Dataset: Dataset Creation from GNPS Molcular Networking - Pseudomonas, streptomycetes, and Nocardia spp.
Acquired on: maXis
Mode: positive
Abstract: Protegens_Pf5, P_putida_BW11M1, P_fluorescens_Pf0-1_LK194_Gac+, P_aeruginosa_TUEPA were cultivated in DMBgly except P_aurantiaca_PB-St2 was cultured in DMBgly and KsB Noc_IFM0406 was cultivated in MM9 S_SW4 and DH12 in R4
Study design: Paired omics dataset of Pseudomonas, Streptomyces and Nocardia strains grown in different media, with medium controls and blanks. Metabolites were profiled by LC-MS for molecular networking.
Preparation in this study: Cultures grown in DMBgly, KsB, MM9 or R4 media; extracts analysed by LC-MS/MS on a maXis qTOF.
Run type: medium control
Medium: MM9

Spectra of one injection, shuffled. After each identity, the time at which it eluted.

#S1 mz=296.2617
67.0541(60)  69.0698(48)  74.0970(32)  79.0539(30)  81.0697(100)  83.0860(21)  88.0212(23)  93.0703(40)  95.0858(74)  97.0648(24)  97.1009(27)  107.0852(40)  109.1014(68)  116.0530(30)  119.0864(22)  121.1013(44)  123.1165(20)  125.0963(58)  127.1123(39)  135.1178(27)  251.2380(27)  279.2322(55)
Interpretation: Ion formula C18H34NO2+; adduct and structure open. (p = 1.00). Retention time: 39.19 min.
Fragment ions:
67.0541 C5H7+
69.0698 C5H9+
79.0539 C6H7+
81.0697 C6H9+
83.0860 C6H11+
93.0703 C7H9+
95.0858 C7H11+
97.0648 C6H9O+
97.1009 C7H13+
107.0852 C8H11+
109.1014 C8H13+
119.0864 C9H11+
121.1013 C9H13+
123.1165 C9H15+
125.0963 C8H13O+
127.1123 C8H15O+
135.1178 C10H15+
251.2380 C17H31O+ (CH3NO lost)
279.2322 C18H31O2+ (NH3 lost)

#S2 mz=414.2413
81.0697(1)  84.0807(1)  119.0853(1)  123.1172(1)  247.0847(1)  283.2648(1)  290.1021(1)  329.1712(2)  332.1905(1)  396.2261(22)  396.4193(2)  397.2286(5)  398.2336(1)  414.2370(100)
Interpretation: Ion C21H33N3NaO4+, likely [M+Na]+ of C21H33N3O4; structure open. Class: Benzene and substituted derivatives. Another ion of the same compound would help confirm this. (p = 0.91). Retention time: 37.03 min.
Fragment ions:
81.0697 C6H9+
123.1172 C9H15+
396.2261 C21H31N3NaO3+ (H2O lost)
414.2370 C21H33N3NaO4+ (precursor)

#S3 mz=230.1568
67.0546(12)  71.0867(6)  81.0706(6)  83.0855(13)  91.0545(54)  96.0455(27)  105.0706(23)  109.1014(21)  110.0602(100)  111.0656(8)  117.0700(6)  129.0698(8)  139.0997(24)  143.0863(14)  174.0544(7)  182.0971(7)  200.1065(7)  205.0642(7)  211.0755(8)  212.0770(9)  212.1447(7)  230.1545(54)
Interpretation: Formula only (level 4): C15H19NO, [M+H]+. Retention time: 39.35 min.
Fragment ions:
67.0546 C5H7+
81.0706 C6H9+
83.0855 C6H11+
91.0545 C7H7+
105.0706 C8H9+
109.1014 C8H13+
110.0602 C6H8NO+
117.0700 C9H9+
129.0698 C10H9+
143.0863 C11H11+ (C4H9NO lost)
182.0971 C13H12N+ (C2H8O lost)
200.1065 C13H14NO+ (C2H6 lost)
230.1545 C15H20NO+ (precursor)

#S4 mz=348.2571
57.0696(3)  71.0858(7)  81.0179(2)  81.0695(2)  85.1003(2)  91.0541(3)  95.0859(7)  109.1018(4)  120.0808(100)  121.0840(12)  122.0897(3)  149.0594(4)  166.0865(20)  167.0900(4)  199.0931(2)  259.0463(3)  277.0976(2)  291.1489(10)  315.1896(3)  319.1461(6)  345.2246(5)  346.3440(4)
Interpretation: Ion formula C21H34NO3+; adduct and structure open. Class: Carboxylic acids and derivatives. (p = 1.00). Retention time: 41.28 min.
Fragment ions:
71.0858 C5H11+
95.0859 C7H11+
109.1018 C8H13+
120.0808 C8H10N+
149.0594 C9H9O2+
166.0865 C9H12NO2+

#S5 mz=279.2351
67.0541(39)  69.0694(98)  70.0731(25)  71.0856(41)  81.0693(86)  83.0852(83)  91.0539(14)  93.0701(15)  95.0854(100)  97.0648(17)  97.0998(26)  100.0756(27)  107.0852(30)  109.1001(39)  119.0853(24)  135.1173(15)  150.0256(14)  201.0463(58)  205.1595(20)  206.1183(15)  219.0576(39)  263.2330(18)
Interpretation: Ion formula C18H31O2+; adduct and structure open. (p = 1.00). Retention time: 39.81 min.
Fragment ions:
67.0541 C5H7+
69.0694 C5H9+
71.0856 C5H11+
81.0693 C6H9+
83.0852 C6H11+
91.0539 C7H7+
93.0701 C7H9+
95.0854 C7H11+
97.0648 C6H9O+
107.0852 C8H11+
119.0853 C9H11+
135.1173 C10H15+
205.1595 C14H21O+ (C4H10O lost)

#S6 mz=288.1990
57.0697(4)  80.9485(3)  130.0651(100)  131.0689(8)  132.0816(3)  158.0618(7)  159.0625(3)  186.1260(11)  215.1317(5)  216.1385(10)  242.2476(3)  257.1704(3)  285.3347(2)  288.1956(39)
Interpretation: Ion formula C18H26NO2+; adduct and structure open. (p = 0.98). Retention time: 42.08 min.
Fragment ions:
130.0651 C9H8N+
216.1385 C14H18NO+ (C4H8O lost)
288.1956 C18H26NO2+ (precursor)

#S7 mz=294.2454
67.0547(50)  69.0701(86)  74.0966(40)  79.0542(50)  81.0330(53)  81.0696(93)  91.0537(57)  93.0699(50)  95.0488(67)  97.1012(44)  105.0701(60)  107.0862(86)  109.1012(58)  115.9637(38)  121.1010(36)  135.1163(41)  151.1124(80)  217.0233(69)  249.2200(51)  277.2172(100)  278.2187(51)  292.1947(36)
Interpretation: Ion formula C18H32NO2+; adduct and structure open. (p = 1.00). Retention time: 38.14 min.
Fragment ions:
67.0547 C5H7+
69.0701 C5H9+
79.0542 C6H7+
81.0330 C5H5O+
81.0696 C6H9+
91.0537 C7H7+
93.0699 C7H9+
95.0488 C6H7O+
97.1012 C7H13+
105.0701 C8H9+
107.0862 C8H11+
109.1012 C8H13+
121.1010 C9H13+
135.1163 C10H15+
151.1124 C10H15O+
277.2172 C18H29O2+ (NH3 lost)

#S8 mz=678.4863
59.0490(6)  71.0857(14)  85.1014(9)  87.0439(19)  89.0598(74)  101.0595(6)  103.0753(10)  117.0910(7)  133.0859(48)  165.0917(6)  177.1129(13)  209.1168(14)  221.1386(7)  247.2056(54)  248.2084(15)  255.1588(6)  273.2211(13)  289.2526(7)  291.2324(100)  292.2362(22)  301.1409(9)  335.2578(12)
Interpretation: Ion C35H68NO11+, likely [M+NH4]+ of C35H64O11; structure open. (p = 0.75). Retention time: 41.75 min.
Fragment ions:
59.0490 C3H7O+
71.0857 C5H11+
85.1014 C6H13+
87.0439 C4H7O2+
89.0598 C4H9O2+
101.0595 C5H9O2+
103.0753 C5H11O2+
117.0910 C6H13O2+
133.0859 C6H13O3+
165.0917 C10H13O2+
177.1129 C8H17O4+
209.1168 C12H17O3+
221.1386 C10H21O5+
247.2056 C17H27O+
255.1588 C14H23O4+
273.2211 C19H29O+
289.2526 C20H33O+
291.2324 C19H31O2+
335.2578 C21H35O3+
Structure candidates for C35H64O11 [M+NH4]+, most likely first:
CCCCCCCCCc1ccc(OCCOCCOCCOCCOCCOCCOCCOCCOCCOCCO)cc1: 0.27
CCCCCCC(C)(C)c1ccc(OCCOCCOCCOCCOCCOCCOCCOCCOCCOCCO)cc1: 0.16
CC(C)CC(C)CC(C)c1ccc(OCCOCCOCCOCCOCCOCCOCCOCCOCCOCCO)cc1: 0.04
none of these: 0.53

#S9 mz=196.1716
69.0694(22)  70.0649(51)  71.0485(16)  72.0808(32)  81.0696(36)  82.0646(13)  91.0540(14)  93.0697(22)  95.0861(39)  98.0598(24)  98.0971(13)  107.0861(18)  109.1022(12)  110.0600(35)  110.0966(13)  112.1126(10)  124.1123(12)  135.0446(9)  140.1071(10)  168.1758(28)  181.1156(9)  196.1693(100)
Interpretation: Ion formula C12H22NO+; adduct and structure open. (p = 0.95). Retention time: 41.10 min.
Fragment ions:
69.0694 C5H9+
70.0649 C4H8N+
71.0485 C4H7O+
72.0808 C4H10N+
81.0696 C6H9+
82.0646 C5H8N+
91.0540 C7H7+
93.0697 C7H9+
95.0861 C7H11+
98.0598 C5H8NO+ (C7H14 lost)
98.0971 C6H12N+ (C6H10O lost)
107.0861 C8H11+ (C4H11NO lost)
109.1022 C8H13+ (C4H9NO lost)
110.0600 C6H8NO+ (C6H14 lost)
110.0966 C7H12N+ (C5H10O lost)
112.1126 C7H14N+ (C5H8O lost)
124.1123 C8H14N+ (C4H8O lost)
140.1071 C8H14NO+ (C4H8 lost)
168.1758 C11H22N+ (CO lost)
196.1693 C12H22NO+ (precursor)

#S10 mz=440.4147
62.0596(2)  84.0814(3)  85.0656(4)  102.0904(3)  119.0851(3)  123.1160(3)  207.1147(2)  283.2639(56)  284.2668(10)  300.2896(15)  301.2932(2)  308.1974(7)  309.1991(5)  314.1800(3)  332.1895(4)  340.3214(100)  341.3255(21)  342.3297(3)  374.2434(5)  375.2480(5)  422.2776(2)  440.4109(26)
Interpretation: Ion C27H54NO3+, likely [M+H]+ of C27H53NO3; structure open. (p = 0.91). Retention time: 37.04 min.
Fragment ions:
283.2639 C18H35O2+
300.2896 C18H38NO2+
340.3214 C21H42NO2+
440.4109 C27H54NO3+ (precursor)
Structure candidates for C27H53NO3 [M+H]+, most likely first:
CCCCCCCCCCCCCCCC(=O)OCCN1C(C)(C)CC(O)CC1(C)C (in silico): 0.20
none of these: 0.80

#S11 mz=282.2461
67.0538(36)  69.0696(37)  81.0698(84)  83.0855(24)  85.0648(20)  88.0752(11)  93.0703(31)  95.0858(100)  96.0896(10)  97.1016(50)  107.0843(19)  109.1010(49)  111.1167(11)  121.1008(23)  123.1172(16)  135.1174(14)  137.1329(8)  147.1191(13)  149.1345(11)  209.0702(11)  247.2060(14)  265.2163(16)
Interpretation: Ion formula C17H32NO2+; adduct and structure open. (p = 0.94). Retention time: 38.55 min.
Fragment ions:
67.0538 C5H7+
69.0696 C5H9+
81.0698 C6H9+
83.0855 C6H11+
85.0648 C5H9O+
93.0703 C7H9+
95.0858 C7H11+
97.1016 C7H13+
109.1010 C8H13+
111.1167 C8H15+
121.1008 C9H13+
123.1172 C9H15+
135.1174 C10H15+
137.1329 C10H17+
247.2060 C17H27O+ (H2O + NH3 lost)
265.2163 C17H29O2+ (NH3 lost)

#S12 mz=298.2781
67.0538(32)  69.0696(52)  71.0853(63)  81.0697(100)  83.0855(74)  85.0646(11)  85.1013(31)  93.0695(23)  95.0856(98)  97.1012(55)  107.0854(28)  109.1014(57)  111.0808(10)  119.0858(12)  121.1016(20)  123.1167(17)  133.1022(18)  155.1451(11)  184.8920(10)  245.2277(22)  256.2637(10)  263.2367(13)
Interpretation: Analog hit: FA 18:2 | [M+H]+ | delta +17.0265 | +H3N. That gives C18H36NO2+. Most simply ammonia added, most simply the ammonium adduct of the same compound, position undetermined. Treat the relationship as a lead only. Retention time: 41.98 min.
Fragment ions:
67.0538 C5H7+
69.0696 C5H9+
71.0853 C5H11+
81.0697 C6H9+
83.0855 C6H11+
85.0646 C5H9O+
93.0695 C7H9+
95.0856 C7H11+
97.1012 C7H13+
107.0854 C8H11+
109.1014 C8H13+
111.0808 C7H11O+
119.0858 C9H11+
121.1016 C9H13+
123.1167 C9H15+
133.1022 C10H13+

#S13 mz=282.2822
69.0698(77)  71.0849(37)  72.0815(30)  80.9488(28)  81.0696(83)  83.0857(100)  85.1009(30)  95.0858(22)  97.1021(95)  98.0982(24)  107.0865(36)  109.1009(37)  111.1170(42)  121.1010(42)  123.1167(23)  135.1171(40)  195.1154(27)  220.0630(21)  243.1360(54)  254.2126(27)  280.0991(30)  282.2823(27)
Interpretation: Ion formula C18H36NO+; adduct and structure open. (p = 0.99). Retention time: 40.46 min.
Fragment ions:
69.0698 C5H9+
71.0849 C5H11+
72.0815 C4H10N+
81.0696 C6H9+
83.0857 C6H11+
85.1009 C6H13+
95.0858 C7H11+
97.1021 C7H13+
107.0865 C8H11+
109.1009 C8H13+
111.1170 C8H15+
121.1010 C9H13+
123.1167 C9H15+
135.1171 C10H15+
282.2823 C18H36NO+ (precursor)

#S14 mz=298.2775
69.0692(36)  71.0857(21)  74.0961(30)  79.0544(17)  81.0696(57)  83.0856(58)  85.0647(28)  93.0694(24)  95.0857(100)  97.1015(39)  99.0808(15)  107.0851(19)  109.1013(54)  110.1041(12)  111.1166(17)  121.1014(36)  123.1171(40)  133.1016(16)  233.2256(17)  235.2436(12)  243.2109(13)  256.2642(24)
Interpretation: Ion formula C18H36NO2+; adduct and structure open. (p = 1.00). Retention time: 41.00 min.
Fragment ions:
69.0692 C5H9+
71.0857 C5H11+
74.0961 C4H12N+
79.0544 C6H7+
81.0696 C6H9+
83.0856 C6H11+
85.0647 C5H9O+
93.0694 C7H9+
95.0857 C7H11+
97.1015 C7H13+
99.0808 C6H11O+
107.0851 C8H11+
109.1013 C8H13+
111.1166 C8H15+
121.1014 C9H13+
123.1171 C9H15+
133.1016 C10H13+
256.2642 C16H34NO+ (C2H2O lost)

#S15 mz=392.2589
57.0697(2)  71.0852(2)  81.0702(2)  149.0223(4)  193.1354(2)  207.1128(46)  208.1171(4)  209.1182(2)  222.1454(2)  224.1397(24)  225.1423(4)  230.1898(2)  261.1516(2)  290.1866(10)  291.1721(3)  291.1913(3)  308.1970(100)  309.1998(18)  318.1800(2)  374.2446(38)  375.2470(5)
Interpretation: Ion C21H34N3O4+, likely [M+H]+ of C21H33N3O4; structure open. Class: Benzene and substituted derivatives. (p = 0.93). Retention time: 37.03 min.
Fragment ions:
207.1128 C11H15N2O2+
224.1397 C11H18N3O2+
290.1866 C16H24N3O2+
308.1970 C16H26N3O3+ (C5H8O lost)
374.2446 C21H32N3O3+ (H2O lost)
Structure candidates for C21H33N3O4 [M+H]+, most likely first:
CC(C)(C)C(=O)Nc1cc(NC(=O)C(C)(C)C)c(O)c(NC(=O)C(C)(C)C)c1 (in silico): 0.04
CC(C)CC(=O)Nc1cc(NC(=O)CC(C)C)c(O)c(NC(=O)CC(C)C)c1 (in silico): 0.04
CCCCC(=O)Nc1cc(NC(=O)CCCC)c(O)c(NC(=O)CCCC)c1 (in silico): 0.03
none of these: 0.89

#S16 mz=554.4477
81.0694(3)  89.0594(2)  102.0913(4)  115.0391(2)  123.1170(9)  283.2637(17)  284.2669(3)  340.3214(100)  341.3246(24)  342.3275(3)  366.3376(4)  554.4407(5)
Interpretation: Ion formula C32H60NO6+; adduct and structure open. Class: Fatty Acyls. (p = 0.96). Retention time: 40.68 min.
Fragment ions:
123.1170 C9H15+
283.2637 C18H35O2+
340.3214 C21H42NO2+
366.3376 C23H44NO2+
554.4407 C32H60NO6+ (precursor)

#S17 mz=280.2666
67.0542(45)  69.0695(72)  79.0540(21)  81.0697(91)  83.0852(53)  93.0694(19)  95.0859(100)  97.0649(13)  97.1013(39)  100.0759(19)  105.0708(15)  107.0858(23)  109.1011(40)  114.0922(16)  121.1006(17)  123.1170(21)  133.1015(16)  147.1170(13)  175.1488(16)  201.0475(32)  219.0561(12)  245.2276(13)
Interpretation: Ion formula C18H34NO+; adduct and structure open. Class: Fatty Acyls. (p = 1.00). Retention time: 36.88 min.
Fragment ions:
67.0542 C5H7+
69.0695 C5H9+
79.0540 C6H7+
81.0697 C6H9+
83.0852 C6H11+
93.0694 C7H9+
95.0859 C7H11+
97.0649 C6H9O+
97.1013 C7H13+
100.0759 C5H10NO+
105.0708 C8H9+
107.0858 C8H11+
109.1011 C8H13+
114.0922 C6H12NO+
121.1006 C9H13+
123.1170 C9H15+
133.1015 C10H13+
147.1170 C11H15+
245.2276 C18H29+ (H2O + NH3 lost)

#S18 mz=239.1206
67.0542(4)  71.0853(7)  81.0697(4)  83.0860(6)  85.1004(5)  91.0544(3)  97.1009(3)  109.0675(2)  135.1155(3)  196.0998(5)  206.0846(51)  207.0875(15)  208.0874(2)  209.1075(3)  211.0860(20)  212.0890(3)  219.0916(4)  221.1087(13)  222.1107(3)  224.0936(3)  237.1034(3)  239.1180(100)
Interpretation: Ion C15H15N2O+, likely [M+H]+ of C15H14N2O; structure open. (p = 0.89). Retention time: 37.26 min.
Fragment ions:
67.0542 C5H7+
81.0697 C6H9+
91.0544 C7H7+
206.0846 C14H10N2+•
209.1075 C14H13N2+ (CH2O lost)
211.0860 C13H11N2O+ (C2H4 lost)
239.1180 C15H15N2O+ (precursor)

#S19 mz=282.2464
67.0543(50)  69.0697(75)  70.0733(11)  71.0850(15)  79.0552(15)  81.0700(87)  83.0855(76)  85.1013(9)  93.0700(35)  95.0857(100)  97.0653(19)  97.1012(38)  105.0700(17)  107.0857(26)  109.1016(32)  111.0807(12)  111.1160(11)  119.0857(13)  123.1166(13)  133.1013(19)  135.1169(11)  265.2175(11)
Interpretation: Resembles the [M+H]+ spectrum of FA 18:2 (m/z 281.2475); the precursor differs by +N -CH. Ion C17H32NO2+, neutral C17H31NO2. The link is tentative. Retention time: 38.03 min.
Fragment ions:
67.0543 C5H7+
69.0697 C5H9+
71.0850 C5H11+
79.0552 C6H7+
81.0700 C6H9+
83.0855 C6H11+
93.0700 C7H9+
95.0857 C7H11+
97.0653 C6H9O+
97.1012 C7H13+
105.0700 C8H9+
107.0857 C8H11+
109.1016 C8H13+
111.0807 C7H11O+
111.1160 C8H15+
119.0857 C9H11+
123.1166 C9H15+
133.1013 C10H13+
135.1169 C10H15+
